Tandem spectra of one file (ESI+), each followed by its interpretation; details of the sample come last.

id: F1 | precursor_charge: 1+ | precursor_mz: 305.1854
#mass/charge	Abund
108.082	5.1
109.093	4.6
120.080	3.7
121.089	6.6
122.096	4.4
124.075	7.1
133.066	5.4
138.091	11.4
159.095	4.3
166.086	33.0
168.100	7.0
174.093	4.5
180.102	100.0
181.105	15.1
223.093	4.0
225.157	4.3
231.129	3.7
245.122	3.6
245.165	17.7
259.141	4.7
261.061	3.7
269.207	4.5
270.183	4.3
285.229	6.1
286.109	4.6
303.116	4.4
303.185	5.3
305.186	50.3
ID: Fragment formulas: 245.165 C15H21N2O+, 180.102 C10H14NO2+, 166.086 C9H12NO2+, 138.091 C8H12NO+, 133.066 C9H9O+, 124.075 C7H10NO+. Composition C17H25N2O3+; not identified further. Elutes at 3.1 min.

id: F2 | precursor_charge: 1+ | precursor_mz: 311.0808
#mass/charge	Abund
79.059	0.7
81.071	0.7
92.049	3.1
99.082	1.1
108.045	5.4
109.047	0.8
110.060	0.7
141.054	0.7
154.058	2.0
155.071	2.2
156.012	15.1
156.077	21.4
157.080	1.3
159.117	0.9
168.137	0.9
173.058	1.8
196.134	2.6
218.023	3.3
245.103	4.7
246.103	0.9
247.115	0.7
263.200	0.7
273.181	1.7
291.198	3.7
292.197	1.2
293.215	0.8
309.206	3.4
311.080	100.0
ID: Main product ions: 245.103 C12H13N4O2+, 156.077 C6H10N3O2+, 156.012 C6H6NO2S+, 108.045 C6H6NO+. C12H14N4O4S, [M+H]+: Sulfadimethoxine or an isomer (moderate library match). COc1cc(NS(=O)(=O)c2ccc(N)cc2)nc(OC)n1 The isomer Sulfadoxine (COc1ncnc(NS(=O)(=O)c2ccc(N)cc2)c1OC) fits about as well. Elutes at 3.3 min.

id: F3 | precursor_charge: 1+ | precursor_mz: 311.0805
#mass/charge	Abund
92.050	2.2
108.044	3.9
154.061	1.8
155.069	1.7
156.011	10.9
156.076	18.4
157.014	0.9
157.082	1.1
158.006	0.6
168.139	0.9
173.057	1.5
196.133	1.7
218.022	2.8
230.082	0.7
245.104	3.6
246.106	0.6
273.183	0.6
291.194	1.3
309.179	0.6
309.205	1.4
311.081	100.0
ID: Fragment formulas: 156.076 C6H10N3O2+, 156.011 C6H6NO2S+, 108.044 C6H6NO+. Sulfadimethoxine, COc1cc(NS(=O)(=O)c2ccc(N)cc2)nc(OC)n1 or a close isomer (C12H14N4O4S, [M+H]+). Likely class: Benzene and substituted derivatives. Elutes at 3.3 min.
Chance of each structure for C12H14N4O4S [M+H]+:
- 0.39 Sulfadimethoxine, COc1cc(NS(=O)(=O)c2ccc(N)cc2)nc(OC)n1
- 0.09 sulphamoprine, COc1cc(OC)nc(NS(=O)(=O)c2ccc(N)cc2)n1
- 0.05 Sulfadoxine, COc1ncnc(NS(=O)(=O)c2ccc(N)cc2)c1OC
- 0.47 something else

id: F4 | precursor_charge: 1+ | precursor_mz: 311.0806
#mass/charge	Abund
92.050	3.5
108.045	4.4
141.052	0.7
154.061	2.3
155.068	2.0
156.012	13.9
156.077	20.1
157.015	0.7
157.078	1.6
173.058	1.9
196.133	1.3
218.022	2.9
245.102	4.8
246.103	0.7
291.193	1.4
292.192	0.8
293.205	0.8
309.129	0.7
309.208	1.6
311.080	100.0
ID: [M+H]+ of Sulfadimethoxine (C12H14N4O4S); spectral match. COc1cc(NS(=O)(=O)c2ccc(N)cc2)nc(OC)n1 Could also be Sulfadoxine (COc1ncnc(NS(=O)(=O)c2ccc(N)cc2)c1OC). Elutes at 3.3 min.

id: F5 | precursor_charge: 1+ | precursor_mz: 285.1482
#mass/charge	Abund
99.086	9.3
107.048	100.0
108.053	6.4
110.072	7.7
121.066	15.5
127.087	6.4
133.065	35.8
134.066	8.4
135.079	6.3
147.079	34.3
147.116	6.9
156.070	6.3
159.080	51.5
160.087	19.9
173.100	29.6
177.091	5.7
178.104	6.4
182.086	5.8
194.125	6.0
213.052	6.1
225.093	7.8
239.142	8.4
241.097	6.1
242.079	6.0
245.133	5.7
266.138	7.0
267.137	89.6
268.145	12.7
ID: Composition C18H21O3+; not identified further. Elutes at 3.4 min.

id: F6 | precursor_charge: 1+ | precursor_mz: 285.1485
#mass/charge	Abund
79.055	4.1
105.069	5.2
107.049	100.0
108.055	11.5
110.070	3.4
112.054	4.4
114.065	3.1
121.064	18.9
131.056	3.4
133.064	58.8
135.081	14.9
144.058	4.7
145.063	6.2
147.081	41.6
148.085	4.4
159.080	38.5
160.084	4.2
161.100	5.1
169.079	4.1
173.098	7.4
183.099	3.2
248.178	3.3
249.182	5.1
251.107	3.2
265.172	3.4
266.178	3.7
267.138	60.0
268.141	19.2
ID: Fragments: 267.138 C18H19O2+, 147.081 C10H11O+, 133.064 C9H9O+, 107.049 C7H7O+. Composition C18H21O3+; not identified further. Elutes at 3.4 min.

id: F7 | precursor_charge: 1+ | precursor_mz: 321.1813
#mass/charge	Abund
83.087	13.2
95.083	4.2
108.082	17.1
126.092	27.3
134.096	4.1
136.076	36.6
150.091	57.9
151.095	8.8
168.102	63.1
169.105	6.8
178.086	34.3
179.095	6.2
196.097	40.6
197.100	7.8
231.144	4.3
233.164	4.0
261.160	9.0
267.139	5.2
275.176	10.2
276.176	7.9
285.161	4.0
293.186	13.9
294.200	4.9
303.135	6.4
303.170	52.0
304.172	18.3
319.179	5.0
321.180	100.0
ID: Fragment formulas: 168.102 C9H14NO2+, 150.091 C9H12NO+. C17H25N2O4+; most likely C17H24N2O4 as [M+H]+. No structure assigned. Elutes at 3.4 min.

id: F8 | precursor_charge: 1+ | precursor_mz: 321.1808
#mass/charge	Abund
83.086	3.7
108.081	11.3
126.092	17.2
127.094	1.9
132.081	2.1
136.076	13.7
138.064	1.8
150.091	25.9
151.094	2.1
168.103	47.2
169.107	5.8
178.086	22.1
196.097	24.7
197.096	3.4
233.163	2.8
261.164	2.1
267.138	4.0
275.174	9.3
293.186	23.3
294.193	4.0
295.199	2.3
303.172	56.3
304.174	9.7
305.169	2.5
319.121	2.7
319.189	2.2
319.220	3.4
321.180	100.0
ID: Assigned ions: 303.172 C17H23N2O3+, 293.186 C16H25N2O3+, 196.097 C10H14NO3+, 178.086 C10H12NO2+, 168.103 C9H14NO2+, 150.091 C9H12NO+. C17H25N2O4+; most likely C17H24N2O4 as [M+H]+. No structure assigned. Elutes at 3.4 min.

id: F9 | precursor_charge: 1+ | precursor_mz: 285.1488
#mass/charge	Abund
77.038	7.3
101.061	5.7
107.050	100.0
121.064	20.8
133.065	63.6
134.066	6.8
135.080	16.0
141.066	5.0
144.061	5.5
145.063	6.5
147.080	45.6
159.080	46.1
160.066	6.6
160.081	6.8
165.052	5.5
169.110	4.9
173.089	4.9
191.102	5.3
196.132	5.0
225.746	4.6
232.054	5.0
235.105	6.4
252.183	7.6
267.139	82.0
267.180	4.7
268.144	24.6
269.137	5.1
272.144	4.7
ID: Peaks explained: 267.139 C18H19O2+, 159.080 C11H11O+, 147.080 C10H11O+, 135.080 C9H11O+, 133.065 C9H9O+, 107.050 C7H7O+. Composition C18H21O3+; not identified further. Elutes at 3.4 min.

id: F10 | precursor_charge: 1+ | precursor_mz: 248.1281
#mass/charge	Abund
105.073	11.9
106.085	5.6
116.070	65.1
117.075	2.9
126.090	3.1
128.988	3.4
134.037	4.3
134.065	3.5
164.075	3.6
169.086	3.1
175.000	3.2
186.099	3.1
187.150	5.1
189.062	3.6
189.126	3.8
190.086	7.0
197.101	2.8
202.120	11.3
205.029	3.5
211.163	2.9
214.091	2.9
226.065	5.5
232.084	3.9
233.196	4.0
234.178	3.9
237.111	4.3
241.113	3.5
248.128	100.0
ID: Peaks explained: 190.086 C11H12NO2+, 126.090 C7H12NO+, 116.070 C5H10NO2+, 106.085 C4H12NO2+. C14H18NO3+; most likely C14H17NO3 as [M+H]+. No structure assigned. Elutes at 3.5 min.
Chance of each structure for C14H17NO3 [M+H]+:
- 0.14 1-(3-phenylpropanoyl)pyrrolidine-2-carboxylic acid, O=C(O)C1CCCN1C(=O)CCc1ccccc1
- 0.86 something else

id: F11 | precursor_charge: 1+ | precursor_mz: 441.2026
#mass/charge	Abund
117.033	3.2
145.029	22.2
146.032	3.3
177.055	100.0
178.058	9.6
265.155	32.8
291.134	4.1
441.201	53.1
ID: Peaks explained: 291.134 C15H19N2O4+, 265.155 C14H21N2O3+, 177.055 C10H9O3+, 145.029 C9H5O2+, 117.033 C8H5O+. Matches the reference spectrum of Diferuloyl putrescine. Formula C24H28N2O6, ion [M+H]+, structure COc1cc(C=CC(=O)NCCCCNC(=O)C=Cc2ccc(O)c(OC)c2)ccc1O. Elutes at 3.6 min.

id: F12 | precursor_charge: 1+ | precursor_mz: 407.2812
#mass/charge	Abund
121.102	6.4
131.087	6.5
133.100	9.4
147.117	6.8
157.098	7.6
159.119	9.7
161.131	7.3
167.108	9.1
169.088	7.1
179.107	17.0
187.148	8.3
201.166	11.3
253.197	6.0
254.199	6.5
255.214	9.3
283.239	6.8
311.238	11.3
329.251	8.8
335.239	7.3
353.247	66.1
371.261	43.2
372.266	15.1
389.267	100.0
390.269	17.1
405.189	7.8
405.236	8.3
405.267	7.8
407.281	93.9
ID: Main product ions: 389.267 C24H37O4+, 353.247 C24H33O2+. Composition C24H39O5+; not identified further. Elutes at 3.8 min.

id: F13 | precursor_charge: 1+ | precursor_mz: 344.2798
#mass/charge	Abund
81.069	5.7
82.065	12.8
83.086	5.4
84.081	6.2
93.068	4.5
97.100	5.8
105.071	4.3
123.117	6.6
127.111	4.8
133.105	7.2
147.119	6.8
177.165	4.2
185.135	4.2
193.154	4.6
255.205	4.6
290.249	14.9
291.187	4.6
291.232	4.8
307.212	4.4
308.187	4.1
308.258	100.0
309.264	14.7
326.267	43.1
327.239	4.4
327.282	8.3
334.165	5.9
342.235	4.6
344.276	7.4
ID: Assigned ions: 326.267 C19H36NO3+, 308.258 C19H34NO2+, 290.249 C19H32NO+, 123.117 C9H15+, 84.081 C5H10N+, 82.065 C5H8N+. Composition C19H38NO4+; not identified further. Elutes at 3.8 min.

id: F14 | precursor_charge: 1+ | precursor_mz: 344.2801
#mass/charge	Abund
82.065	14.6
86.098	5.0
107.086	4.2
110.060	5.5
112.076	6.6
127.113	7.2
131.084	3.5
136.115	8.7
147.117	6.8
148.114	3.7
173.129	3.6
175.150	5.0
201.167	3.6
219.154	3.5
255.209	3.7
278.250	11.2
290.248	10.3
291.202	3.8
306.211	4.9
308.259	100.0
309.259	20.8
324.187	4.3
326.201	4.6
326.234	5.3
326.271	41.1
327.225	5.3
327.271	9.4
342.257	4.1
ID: Assigned ions: 326.271 C19H36NO3+, 308.259 C19H34NO2+, 290.248 C19H32NO+, 278.250 C18H32NO+, 127.113 C8H15O+, 82.065 C5H8N+. Composition C19H38NO4+; not identified further. Elutes at 3.8 min.

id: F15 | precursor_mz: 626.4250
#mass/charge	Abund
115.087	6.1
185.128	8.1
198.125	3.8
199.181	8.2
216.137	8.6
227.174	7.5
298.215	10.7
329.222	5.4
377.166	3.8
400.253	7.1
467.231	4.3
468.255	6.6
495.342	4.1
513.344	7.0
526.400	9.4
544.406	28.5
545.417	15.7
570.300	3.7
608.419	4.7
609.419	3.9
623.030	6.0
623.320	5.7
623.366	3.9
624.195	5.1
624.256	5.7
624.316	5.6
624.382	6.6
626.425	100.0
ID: Not annotated. Elutes at 3.8 min.

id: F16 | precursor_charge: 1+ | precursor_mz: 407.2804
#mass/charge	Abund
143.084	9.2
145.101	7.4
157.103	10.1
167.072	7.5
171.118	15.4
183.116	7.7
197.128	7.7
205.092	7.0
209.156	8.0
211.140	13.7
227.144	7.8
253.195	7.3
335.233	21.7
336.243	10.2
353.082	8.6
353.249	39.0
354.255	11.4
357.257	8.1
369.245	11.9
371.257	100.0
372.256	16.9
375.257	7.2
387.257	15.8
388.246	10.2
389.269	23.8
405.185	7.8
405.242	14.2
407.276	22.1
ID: Assigned ions: 371.257 C24H35O3+, 353.249 C24H33O2+. Composition C24H39O5+; not identified further. Elutes at 3.9 min.

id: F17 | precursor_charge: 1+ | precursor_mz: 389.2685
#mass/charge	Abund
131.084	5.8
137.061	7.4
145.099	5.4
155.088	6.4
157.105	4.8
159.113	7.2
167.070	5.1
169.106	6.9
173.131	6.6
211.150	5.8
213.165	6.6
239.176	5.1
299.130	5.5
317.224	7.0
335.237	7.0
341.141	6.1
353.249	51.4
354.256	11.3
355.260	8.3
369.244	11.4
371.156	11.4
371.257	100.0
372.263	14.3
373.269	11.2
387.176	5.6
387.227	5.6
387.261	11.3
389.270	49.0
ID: Fragments: 371.257 C24H35O3+, 353.249 C24H33O2+, 317.224 C24H29+, 137.061 C8H9O2+. Composition C24H37O4+; not identified further. Elutes at 3.9 min.
Chance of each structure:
- 0.04 3beta-Hydroxy-11-oxo-5beta-chol-8-en-24-oic Acid, CC(CCC(=O)O)C1CCC2C3=C(C(=O)CC21C)C1(C)CCC(O)CC1CC3 as [M+H]+
- 0.04 3,12-Diketocholanic acid, CC(CCC(=O)O)C1CCC2C3CCC4CC(=O)CCC4(C)C3CC(=O)C12C as [M+H]+
- 0.03 3beta,7alpha,12alpha-Trihydroxychol-5-en-24-oic Acid, CC(CCC(=O)O)C1CCC2C3C(O)C=C4CC(O)CCC4(C)C3CC(O)C12C as [M+H-H2O]+
- 0.89 something else

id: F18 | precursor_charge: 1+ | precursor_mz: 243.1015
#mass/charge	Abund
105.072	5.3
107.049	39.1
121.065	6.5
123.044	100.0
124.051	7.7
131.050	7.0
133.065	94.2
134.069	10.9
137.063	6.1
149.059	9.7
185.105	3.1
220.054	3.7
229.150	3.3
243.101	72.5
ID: [M+H]+ of Equol (C15H14O3); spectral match. c1(O)ccc2c(c1)OCC(c1ccc(O)cc1)C2. Elutes at 4.0 min.

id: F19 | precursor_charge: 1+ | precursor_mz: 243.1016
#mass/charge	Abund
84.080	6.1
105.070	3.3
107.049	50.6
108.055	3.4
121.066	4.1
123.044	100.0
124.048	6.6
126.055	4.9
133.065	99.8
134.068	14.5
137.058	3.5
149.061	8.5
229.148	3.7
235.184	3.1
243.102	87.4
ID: Assigned ions: 149.061 C9H9O2+, 133.065 C9H9O+, 123.044 C7H7O2+, 121.066 C8H9O+, 107.049 C7H7O+, 105.070 C8H9+. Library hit: Equol; C15H14O3; [M+H]+; Oc1ccc(C2COc3cc(O)ccc3C2)cc1. Elutes at 4.0 min.

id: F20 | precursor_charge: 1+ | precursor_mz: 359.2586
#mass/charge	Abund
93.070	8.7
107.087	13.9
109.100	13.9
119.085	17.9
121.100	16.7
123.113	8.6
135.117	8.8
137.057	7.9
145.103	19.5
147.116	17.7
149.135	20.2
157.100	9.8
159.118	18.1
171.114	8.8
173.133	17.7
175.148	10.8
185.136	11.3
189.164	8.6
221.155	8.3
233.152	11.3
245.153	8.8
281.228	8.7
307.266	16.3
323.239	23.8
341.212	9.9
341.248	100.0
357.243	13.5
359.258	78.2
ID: Assigned ions: 341.248 C23H33O2+, 323.239 C23H31O+, 159.118 C12H15+, 119.085 C9H11+. Composition C23H35O3+; not identified further. Elutes at 4.2 min.

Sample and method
Source: Mus musculus
Instrument: maXis
Preparation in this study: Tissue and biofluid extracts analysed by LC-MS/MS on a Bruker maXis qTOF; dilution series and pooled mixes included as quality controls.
Sample metadata: material: cecum; treatment: saline, Streptococcus
Title: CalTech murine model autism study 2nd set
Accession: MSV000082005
